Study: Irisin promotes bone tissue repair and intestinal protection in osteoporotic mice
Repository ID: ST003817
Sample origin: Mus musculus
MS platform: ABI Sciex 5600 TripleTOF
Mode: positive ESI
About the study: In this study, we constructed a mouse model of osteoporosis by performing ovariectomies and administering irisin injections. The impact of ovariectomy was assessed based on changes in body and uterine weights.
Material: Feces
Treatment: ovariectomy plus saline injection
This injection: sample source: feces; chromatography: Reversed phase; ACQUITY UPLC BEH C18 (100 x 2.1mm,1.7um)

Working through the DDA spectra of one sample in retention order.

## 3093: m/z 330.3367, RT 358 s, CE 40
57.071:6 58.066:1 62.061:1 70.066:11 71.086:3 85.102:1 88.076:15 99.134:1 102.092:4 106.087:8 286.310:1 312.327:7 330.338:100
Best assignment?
Level 3: related to the [M+H]+ ion of Lauryldiethanolamine, CCCCCCCCCCCCN(CCO)CCO, with +C4H8 (+56.0626 Da). 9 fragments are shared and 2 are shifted. Ion C20H44NO2+, neutral C20H43NO2. Likely change: C4H8 more (longer chain).
Assigned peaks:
  57.071: C4H9+
  58.066: C3H8N+
  62.061: C2H8NO+
  70.066: C4H8N+
  71.086: C5H11+
  85.102: C6H13+
  88.076: C4H10NO+
  102.092: C5H12NO+
  106.087: C4H12NO2+
  312.327: C20H42NO+ (H2O lost)
  330.338: C20H44NO2+ precursor

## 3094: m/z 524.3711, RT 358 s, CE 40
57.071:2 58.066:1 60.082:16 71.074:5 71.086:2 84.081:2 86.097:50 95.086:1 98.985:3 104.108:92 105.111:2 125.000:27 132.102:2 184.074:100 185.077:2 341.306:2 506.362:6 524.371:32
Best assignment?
Level 3: LPC 18:0 | C26H54NO7P | [M+H]+. The spectrum gives chain length, not branching or attachment site.
Assigned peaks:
  60.082: C3H10N+
  86.097: C5H12N+
  104.108: C5H14NO+
  125.000: C2H6O4P+
  184.074: C5H15NO4P+
  506.362: C26H53NO6P+ (H2O lost)
  524.371: C26H55NO7P+ precursor

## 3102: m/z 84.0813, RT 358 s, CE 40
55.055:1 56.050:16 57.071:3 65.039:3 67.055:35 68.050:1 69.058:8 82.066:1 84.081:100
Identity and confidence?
Ion formula C5H10N+; adduct and structure open. Possibly formed in the source.
Assigned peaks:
  56.050: C3H6N+ (C2H4 lost)
  57.071: C4H9+ (HCN lost)
  67.055: C5H7+ (NH3 lost)
  84.081: C5H10N+ precursor

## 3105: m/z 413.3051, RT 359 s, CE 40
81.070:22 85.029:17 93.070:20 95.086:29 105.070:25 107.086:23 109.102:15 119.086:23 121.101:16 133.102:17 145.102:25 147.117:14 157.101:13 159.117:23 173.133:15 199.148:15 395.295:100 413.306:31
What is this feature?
Ion formula C27H41O3+; adduct and structure open. Likely class: Steroids and steroid derivatives.
Assigned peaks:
  81.070: C6H9+
  85.029: C4H5O2+
  93.070: C7H9+
  95.086: C7H11+
  105.070: C8H9+
  107.086: C8H11+
  109.102: C8H13+
  119.086: C9H11+
  121.101: C9H13+
  133.102: C10H13+
  145.102: C11H13+
  147.117: C11H15+
  157.101: C12H13+
  159.117: C12H15+
  173.133: C13H17+
  199.148: C15H19+
  395.295: C27H39O2+ (H2O lost)
  413.306: C27H41O3+ precursor

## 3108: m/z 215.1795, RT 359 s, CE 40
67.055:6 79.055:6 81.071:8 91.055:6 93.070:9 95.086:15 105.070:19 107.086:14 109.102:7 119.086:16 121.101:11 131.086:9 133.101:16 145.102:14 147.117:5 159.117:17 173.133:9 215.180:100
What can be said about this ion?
Ion formula C16H23+; adduct and structure open. Possibly formed in the source.
Assigned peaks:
  67.055: C5H7+ (C11H16 lost)
  79.055: C6H7+ (C10H16 lost)
  81.071: C6H9+ (C10H14 lost)
  91.055: C7H7+ (C9H16 lost)
  93.070: C7H9+ (C9H14 lost)
  95.086: C7H11+ (C9H12 lost)
  105.070: C8H9+ (C8H14 lost)
  107.086: C8H11+ (C8H12 lost)
  109.102: C8H13+ (C8H10 lost)
  119.086: C9H11+ (C7H12 lost)
  121.101: C9H13+ (C7H10 lost)
  131.086: C10H11+ (C6H12 lost)
  133.101: C10H13+ (C6H10 lost)
  145.102: C11H13+ (C5H10 lost)
  147.117: C11H15+ (C5H8 lost)
  159.117: C12H15+ (C4H8 lost)
  173.133: C13H17+ (C3H6 lost)
  215.180: C16H23+ precursor

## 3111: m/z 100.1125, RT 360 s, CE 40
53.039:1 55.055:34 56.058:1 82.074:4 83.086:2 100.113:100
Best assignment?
Ion formula C6H14N+; adduct and structure open.
Assigned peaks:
  55.055: C4H7+ (C2H7N lost)
  83.086: C6H11+ (NH3 lost)
  100.113: C6H14N+ precursor

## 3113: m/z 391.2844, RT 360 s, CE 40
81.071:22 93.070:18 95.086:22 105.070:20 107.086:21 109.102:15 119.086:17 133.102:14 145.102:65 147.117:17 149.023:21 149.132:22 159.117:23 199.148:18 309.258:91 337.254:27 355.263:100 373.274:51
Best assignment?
Ion formula C24H39O4+; adduct and structure open. Likely class: Steroids and steroid derivatives.
Assigned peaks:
  81.071: C6H9+
  93.070: C7H9+
  95.086: C7H11+
  105.070: C8H9+
  107.086: C8H11+
  109.102: C8H13+
  119.086: C9H11+
  133.102: C10H13+
  145.102: C11H13+
  147.117: C11H15+
  149.023: C8H5O3+
  149.132: C11H17+
  159.117: C12H15+
  199.148: C15H19+ (C9H20O4 lost)
  309.258: C23H33+ (CH6O4 lost)
  337.254: C24H33O+ (3 H2O lost)
  355.263: C24H35O2+ (2 H2O lost)
  373.274: C24H37O3+ (H2O lost)

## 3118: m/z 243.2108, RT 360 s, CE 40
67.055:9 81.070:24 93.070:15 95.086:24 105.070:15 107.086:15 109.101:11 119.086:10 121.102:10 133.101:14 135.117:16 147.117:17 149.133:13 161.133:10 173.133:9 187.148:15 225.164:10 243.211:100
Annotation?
Ion formula C18H27+; adduct and structure open.
Assigned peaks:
  67.055: C5H7+ (C13H20 lost)
  81.070: C6H9+ (C12H18 lost)
  93.070: C7H9+ (C11H18 lost)
  95.086: C7H11+ (C11H16 lost)
  105.070: C8H9+ (C10H18 lost)
  107.086: C8H11+ (C10H16 lost)
  109.101: C8H13+ (C10H14 lost)
  119.086: C9H11+ (C9H16 lost)
  121.102: C9H13+ (C9H14 lost)
  133.101: C10H13+ (C8H14 lost)
  135.117: C10H15+ (C8H12 lost)
  147.117: C11H15+ (C7H12 lost)
  149.133: C11H17+ (C7H10 lost)
  161.133: C12H17+ (C6H10 lost)
  173.133: C13H17+ (C5H10 lost)
  187.148: C14H19+ (C4H8 lost)
  243.211: C18H27+ precursor

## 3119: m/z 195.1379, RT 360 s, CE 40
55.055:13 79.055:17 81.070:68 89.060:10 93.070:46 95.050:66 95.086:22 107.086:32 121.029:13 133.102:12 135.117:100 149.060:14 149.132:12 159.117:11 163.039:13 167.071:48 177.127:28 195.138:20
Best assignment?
Likely formula C12H18O2 ([M+H]+, ion C12H19O2+). Likely class: Lactones.
Assigned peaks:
  55.055: C4H7+ (C8H12O2 lost)
  79.055: C6H7+ (C6H12O2 lost)
  81.070: C6H9+ (C6H10O2 lost)
  93.070: C7H9+ (C5H10O2 lost)
  95.050: C6H7O+ (C6H12O lost)
  95.086: C7H11+ (C5H8O2 lost)
  107.086: C8H11+ (C4H8O2 lost)
  133.102: C10H13+ (C2H6O2 lost)
  135.117: C10H15+ (C2H4O2 lost)
  149.132: C11H17+ (CH2O2 lost)
  159.117: C12H15+ (2 H2O lost)
  177.127: C12H17O+ (H2O lost)
  195.138: C12H19O2+ precursor

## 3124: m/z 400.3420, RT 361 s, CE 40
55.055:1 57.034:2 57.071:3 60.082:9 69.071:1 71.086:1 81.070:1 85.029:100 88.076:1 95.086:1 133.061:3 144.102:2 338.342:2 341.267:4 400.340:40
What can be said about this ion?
Ion formula C23H46NO4+; adduct and structure open. Likely class: Fatty Acyls.
Assigned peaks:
  60.082: C3H10N+
  85.029: C4H5O2+
  400.340: C23H46NO4+ precursor

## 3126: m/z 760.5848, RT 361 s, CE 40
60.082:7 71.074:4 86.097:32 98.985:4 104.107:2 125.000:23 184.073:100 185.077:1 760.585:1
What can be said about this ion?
Lipid: PC 34:1 (C42H82NO8P, [M+H]+).
Assigned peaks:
  60.082: C3H10N+
  86.097: C5H12N+
  125.000: C2H6O4P+
  184.073: C5H15NO4P+
  760.585: C42H83NO8P+ precursor

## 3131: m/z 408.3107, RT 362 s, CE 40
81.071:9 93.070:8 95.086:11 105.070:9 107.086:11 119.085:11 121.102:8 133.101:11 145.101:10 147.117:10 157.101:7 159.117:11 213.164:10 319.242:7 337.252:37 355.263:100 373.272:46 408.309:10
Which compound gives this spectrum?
Ion formula C24H42NO4+; adduct and structure open. Likely class: Steroids and steroid derivatives.
Ranked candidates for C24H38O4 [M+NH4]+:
  Apocholic acid, CC(CCC(=O)O)C1CCC2=C3CCC4CC(O)CCC4(C)C3CC(O)C21C (37%)
  7alpha-hydroxy-3-oxo-5beta-cholan-24-oate, CC(CCC(=O)O)C1CCC2C3C(O)CC4CC(=O)CCC4(C)C3CCC12C (7%)
  other (56%)
Assigned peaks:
  81.071: C6H9+
  93.070: C7H9+
  95.086: C7H11+
  105.070: C8H9+
  107.086: C8H11+
  119.085: C9H11+
  121.102: C9H13+
  133.101: C10H13+
  145.101: C11H13+
  147.117: C11H15+
  157.101: C12H13+
  159.117: C12H15+
  213.164: C16H21+ (C8H21NO4 lost)
  319.242: C24H31+ (H11NO4 lost)
  355.263: C24H35O2+ (2 H2O + NH3 lost)
  408.309: C24H42NO4+ precursor

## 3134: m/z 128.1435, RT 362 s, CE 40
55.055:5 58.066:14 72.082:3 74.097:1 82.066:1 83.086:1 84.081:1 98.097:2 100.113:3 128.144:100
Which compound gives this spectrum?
Ion formula C8H18N+; adduct and structure open.
Assigned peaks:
  55.055: C4H7+ (C4H11N lost)
  58.066: C3H8N+ (C5H10 lost)
  72.082: C4H10N+ (C4H8 lost)
  74.097: C4H12N+ (C4H6 lost)
  83.086: C6H11+ (C2H7N lost)
  84.081: C5H10N+ (C3H8 lost)
  98.097: C6H12N+ (C2H6 lost)
  100.113: C6H14N+ (C2H4 lost)
  128.144: C8H18N+ precursor

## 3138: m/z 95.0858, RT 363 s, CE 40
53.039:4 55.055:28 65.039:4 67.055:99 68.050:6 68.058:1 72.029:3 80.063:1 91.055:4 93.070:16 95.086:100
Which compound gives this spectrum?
Ion formula C7H11+; adduct and structure open.
Assigned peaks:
  55.055: C4H7+ (C3H4 lost)
  67.055: C5H7+ (C2H4 lost)
  95.086: C7H11+ precursor

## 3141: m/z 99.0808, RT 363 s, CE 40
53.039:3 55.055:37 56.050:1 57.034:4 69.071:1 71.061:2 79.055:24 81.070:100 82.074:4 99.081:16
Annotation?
Likely formula C6H10O ([M+H]+, ion C6H11O+).
Ranked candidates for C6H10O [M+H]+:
  Cyclohexanone, O=C1CCCCC1 (18%)
  3-methylcyclopentanone, CC1CCC(=O)C1 (8%)
  4-hexen-3-one, CC=CC(=O)CC (7%)
  other (67%)
Assigned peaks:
  55.055: C4H7+ (C2H4O lost)
  57.034: C3H5O+ (C3H6 lost)
  81.070: C6H9+ (H2O lost)
  99.081: C6H11O+ precursor

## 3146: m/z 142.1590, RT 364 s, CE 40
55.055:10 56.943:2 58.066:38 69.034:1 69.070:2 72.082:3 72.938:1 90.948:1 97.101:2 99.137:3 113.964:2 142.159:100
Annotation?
Ion formula C9H20N+; adduct and structure open.
Assigned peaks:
  55.055: C4H7+ (C5H13N lost)
  58.066: C3H8N+ (C6H12 lost)
  69.070: C5H9+ (C4H11N lost)
  72.082: C4H10N+ (C5H10 lost)
  97.101: C7H13+ (C2H7N lost)
  142.159: C9H20N+ precursor

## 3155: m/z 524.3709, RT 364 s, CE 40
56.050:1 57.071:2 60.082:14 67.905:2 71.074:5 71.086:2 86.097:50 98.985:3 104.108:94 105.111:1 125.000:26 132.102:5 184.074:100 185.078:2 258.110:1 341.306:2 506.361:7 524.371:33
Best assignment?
Fragments are those of a lysophosphatidylcholine. Mass fits LPC 18:0, C26H54NO7P, as [M+H]+. The spectrum gives chain length, not branching or attachment site.
Assigned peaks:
  60.082: C3H10N+
  86.097: C5H12N+
  104.108: C5H14NO+
  125.000: C2H6O4P+
  132.102: C6H14NO2+
  184.074: C5H15NO4P+
  506.361: C26H53NO6P+ (H2O lost)
  524.371: C26H55NO7P+ precursor

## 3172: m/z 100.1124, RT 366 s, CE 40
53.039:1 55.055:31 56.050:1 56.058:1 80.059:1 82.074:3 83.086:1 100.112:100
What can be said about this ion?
Ion formula C6H14N+; adduct and structure open.
Assigned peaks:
  53.039: C4H5+ (C2H9N lost)
  55.055: C4H7+ (C2H7N lost)
  100.112: C6H14N+ precursor

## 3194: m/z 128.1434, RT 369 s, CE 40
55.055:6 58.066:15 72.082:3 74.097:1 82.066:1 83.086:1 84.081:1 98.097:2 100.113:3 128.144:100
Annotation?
Ion formula C8H18N+; adduct and structure open.
Assigned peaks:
  55.055: C4H7+ (C4H11N lost)
  58.066: C3H8N+ (C5H10 lost)
  72.082: C4H10N+ (C4H8 lost)
  74.097: C4H12N+ (C4H6 lost)
  83.086: C6H11+ (C2H7N lost)
  84.081: C5H10N+ (C3H8 lost)
  98.097: C6H12N+ (C2H6 lost)
  100.113: C6H14N+ (C2H4 lost)
  128.144: C8H18N+ precursor

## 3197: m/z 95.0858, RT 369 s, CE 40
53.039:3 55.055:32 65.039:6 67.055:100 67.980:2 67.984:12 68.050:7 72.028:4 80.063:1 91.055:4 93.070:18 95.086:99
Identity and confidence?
Ion formula C7H11+; adduct and structure open.
Assigned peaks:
  55.055: C4H7+ (C3H4 lost)
  65.039: C5H5+ (C2H6 lost)
  67.055: C5H7+ (C2H4 lost)
  95.086: C7H11+ precursor

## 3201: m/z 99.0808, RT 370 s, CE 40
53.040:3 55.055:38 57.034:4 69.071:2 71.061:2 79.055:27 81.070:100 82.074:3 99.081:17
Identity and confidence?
Likely formula C6H10O ([M+H]+, ion C6H11O+).
Ranked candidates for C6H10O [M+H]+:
  Cyclohexanone, O=C1CCCCC1 (18%)
  3-methylcyclopentanone, CC1CCC(=O)C1 (8%)
  4-hexen-3-one, CC=CC(=O)CC (7%)
  other (67%)
Assigned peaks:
  55.055: C4H7+ (C2H4O lost)
  81.070: C6H9+ (H2O lost)
  99.081: C6H11O+ precursor

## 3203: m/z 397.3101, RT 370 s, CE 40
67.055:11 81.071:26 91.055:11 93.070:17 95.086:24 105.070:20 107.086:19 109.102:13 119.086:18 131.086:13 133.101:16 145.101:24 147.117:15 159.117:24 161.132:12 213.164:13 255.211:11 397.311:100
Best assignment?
Formula only (level 4): ion C27H41O2+; adduct uncertain.
Assigned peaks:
  67.055: C5H7+
  81.071: C6H9+
  91.055: C7H7+
  93.070: C7H9+
  95.086: C7H11+
  105.070: C8H9+
  107.086: C8H11+
  109.102: C8H13+
  119.086: C9H11+
  131.086: C10H11+
  133.101: C10H13+
  145.101: C11H13+
  147.117: C11H15+
  159.117: C12H15+
  161.132: C12H17+
  213.164: C16H21+ (C11H20O2 lost)
  255.211: C19H27+ (C8H14O2 lost)
  397.311: C27H41O2+ precursor

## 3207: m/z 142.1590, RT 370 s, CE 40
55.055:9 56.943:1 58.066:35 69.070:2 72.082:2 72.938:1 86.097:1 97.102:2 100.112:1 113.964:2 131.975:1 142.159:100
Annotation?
Ion formula C9H20N+; adduct and structure open.
Assigned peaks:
  55.055: C4H7+ (C5H13N lost)
  58.066: C3H8N+ (C6H12 lost)
  69.070: C5H9+ (C4H11N lost)
  72.082: C4H10N+ (C5H10 lost)
  97.102: C7H13+ (C2H7N lost)
  142.159: C9H20N+ precursor

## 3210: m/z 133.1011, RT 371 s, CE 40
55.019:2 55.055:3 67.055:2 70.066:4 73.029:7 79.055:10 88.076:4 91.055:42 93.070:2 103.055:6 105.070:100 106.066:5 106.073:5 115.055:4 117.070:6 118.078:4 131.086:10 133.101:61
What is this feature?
Ion formula C10H13+; adduct and structure open. Likely class: Benzene and substituted derivatives.
Assigned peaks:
  79.055: C6H7+ (C4H6 lost)
  91.055: C7H7+ (C3H6 lost)
  103.055: C8H7+ (C2H6 lost)
  105.070: C8H9+ (C2H4 lost)
  117.070: C9H9+ (CH4 lost)
  133.101: C10H13+ precursor

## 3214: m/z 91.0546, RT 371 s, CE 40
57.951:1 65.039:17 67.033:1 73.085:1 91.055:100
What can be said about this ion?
Ion formula C7H7+; adduct and structure open.
Assigned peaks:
  65.039: C5H5+ (C2H2 lost)
  91.055: C7H7+ precursor

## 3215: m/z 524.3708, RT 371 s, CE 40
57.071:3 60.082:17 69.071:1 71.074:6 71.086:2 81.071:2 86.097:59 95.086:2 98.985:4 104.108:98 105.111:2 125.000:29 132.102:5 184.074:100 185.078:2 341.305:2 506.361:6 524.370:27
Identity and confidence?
Level 3: LPC 18:0 | C26H54NO7P | [M+H]+.
Assigned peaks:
  60.082: C3H10N+
  86.097: C5H12N+
  98.985: H4O4P+
  104.108: C5H14NO+
  125.000: C2H6O4P+
  132.102: C6H14NO2+
  184.074: C5H15NO4P+
  506.361: C26H53NO6P+ (H2O lost)
  524.370: C26H55NO7P+ precursor

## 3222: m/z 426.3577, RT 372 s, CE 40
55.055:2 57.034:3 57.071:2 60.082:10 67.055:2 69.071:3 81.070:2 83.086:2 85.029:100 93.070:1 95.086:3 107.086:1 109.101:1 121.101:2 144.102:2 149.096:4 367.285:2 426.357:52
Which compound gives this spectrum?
Ion formula C25H48NO4+; adduct and structure open. Likely class: Fatty Acyls.
Assigned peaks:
  60.082: C3H10N+
  85.029: C4H5O2+
  149.096: C10H13O+
  426.357: C25H48NO4+ precursor

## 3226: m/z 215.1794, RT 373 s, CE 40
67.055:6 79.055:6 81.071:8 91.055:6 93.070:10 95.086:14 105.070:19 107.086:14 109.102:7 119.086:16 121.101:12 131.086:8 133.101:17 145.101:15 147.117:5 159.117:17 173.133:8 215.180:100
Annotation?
Ion formula C16H23+; adduct and structure open.
Assigned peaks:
  67.055: C5H7+ (C11H16 lost)
  79.055: C6H7+ (C10H16 lost)
  81.071: C6H9+ (C10H14 lost)
  91.055: C7H7+ (C9H16 lost)
  93.070: C7H9+ (C9H14 lost)
  95.086: C7H11+ (C9H12 lost)
  105.070: C8H9+ (C8H14 lost)
  107.086: C8H11+ (C8H12 lost)
  109.102: C8H13+ (C8H10 lost)
  119.086: C9H11+ (C7H12 lost)
  121.101: C9H13+ (C7H10 lost)
  131.086: C10H11+ (C6H12 lost)
  133.101: C10H13+ (C6H10 lost)
  145.101: C11H13+ (C5H10 lost)
  147.117: C11H15+ (C5H8 lost)
  159.117: C12H15+ (C4H8 lost)
  173.133: C13H17+ (C3H6 lost)
  215.180: C16H23+ precursor

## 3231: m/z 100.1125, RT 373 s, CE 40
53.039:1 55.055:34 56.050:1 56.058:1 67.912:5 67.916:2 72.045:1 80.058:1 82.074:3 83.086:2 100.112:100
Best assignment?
Ion formula C6H14N+; adduct and structure open.
Assigned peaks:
  55.055: C4H7+ (C2H7N lost)
  83.086: C6H11+ (NH3 lost)
  100.112: C6H14N+ precursor
